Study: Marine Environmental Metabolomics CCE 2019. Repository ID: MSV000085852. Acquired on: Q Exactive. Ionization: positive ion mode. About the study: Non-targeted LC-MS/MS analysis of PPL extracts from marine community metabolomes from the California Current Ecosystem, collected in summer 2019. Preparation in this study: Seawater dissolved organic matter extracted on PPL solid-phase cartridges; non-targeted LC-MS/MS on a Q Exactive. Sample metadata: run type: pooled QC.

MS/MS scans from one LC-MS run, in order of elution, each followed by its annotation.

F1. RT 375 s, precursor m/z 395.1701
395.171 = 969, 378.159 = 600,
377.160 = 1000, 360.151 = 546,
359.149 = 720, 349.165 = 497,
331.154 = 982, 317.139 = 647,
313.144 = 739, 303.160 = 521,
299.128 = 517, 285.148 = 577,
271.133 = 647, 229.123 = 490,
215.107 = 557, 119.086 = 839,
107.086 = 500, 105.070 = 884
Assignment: The ion is C20H27O8+. Confidence 1.00.
Peak formulas, by exact mass: 395.171 = C20H27O8+ (precursor); 377.160 = C20H25O7+ loss of H2O; 359.149 = C20H23O6+ loss of 2 H2O; 349.165 = C19H25O6+ loss of CH2O2; 331.154 = C19H23O5+ loss of CH2O2 + H2O; 317.139 = C18H21O5+ loss of C2H6O3; 313.144 = C19H21O4+ loss of CH6O4; 303.160 = C18H23O4+ loss of C2H4O4; 299.128 = C18H19O4+ loss of C2H8O4; 271.133 = C17H19O3+; 229.123 = C15H17O2+; 215.107 = C14H15O2+; 119.086 = C9H11+; 107.086 = C8H11+; 105.070 = C8H9+

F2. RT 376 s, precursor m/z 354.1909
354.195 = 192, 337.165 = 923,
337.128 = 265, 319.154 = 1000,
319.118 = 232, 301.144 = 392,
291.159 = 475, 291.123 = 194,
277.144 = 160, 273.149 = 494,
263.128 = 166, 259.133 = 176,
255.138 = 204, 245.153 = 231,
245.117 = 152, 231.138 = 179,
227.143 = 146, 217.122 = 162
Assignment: C18H28NO6+; most likely C18H24O6 as [M+NH4]+. No structure assigned. Confidence 0.99.
Peak formulas, by exact mass: 354.195 = C18H28NO6+ (precursor); 337.165 = C18H25O6+ loss of NH3; 319.154 = C18H23O5+ loss of H2O + NH3; 301.144 = C18H21O4+ loss of 2 H2O + NH3; 291.159 = C17H23O4+ loss of CH5NO2; 291.123 = C16H19O5+ loss of C2H9NO; 277.144 = C16H21O4+ loss of C2H7NO2; 273.149 = C17H21O3+ loss of CH7NO3; 263.128 = C15H19O4+ loss of C3H9NO2; 259.133 = C16H19O3+ loss of C2H9NO3; 255.138 = C17H19O2+ loss of CH9NO4; 245.117 = C15H17O3+; 227.143 = C16H19O+; 217.122 = C14H17O2+

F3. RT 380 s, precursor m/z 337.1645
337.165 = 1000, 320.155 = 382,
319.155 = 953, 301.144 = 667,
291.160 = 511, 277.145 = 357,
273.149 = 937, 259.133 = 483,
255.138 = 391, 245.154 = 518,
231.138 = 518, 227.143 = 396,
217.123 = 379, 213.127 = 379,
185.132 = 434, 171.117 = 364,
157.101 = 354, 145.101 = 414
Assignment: C18H25O6+; most likely C18H24O6 as [M+H]+. No structure assigned. Confidence 0.96.
Peak formulas, by exact mass: 337.165 = C18H25O6+ (precursor); 319.155 = C18H23O5+ loss of H2O; 301.144 = C18H21O4+ loss of 2 H2O; 291.160 = C17H23O4+ loss of CH2O2; 277.145 = C16H21O4+ loss of C2H4O2; 273.149 = C17H21O3+ loss of CH2O2 + H2O; 259.133 = C16H19O3+ loss of C2H6O3; 255.138 = C17H19O2+ loss of CH6O4; 245.154 = C16H21O2+ loss of C2H4O4; 231.138 = C15H19O2+; 217.123 = C14H17O2+; 213.127 = C15H17O+; 185.132 = C14H17+; 171.117 = C13H15+; 157.101 = C12H13+
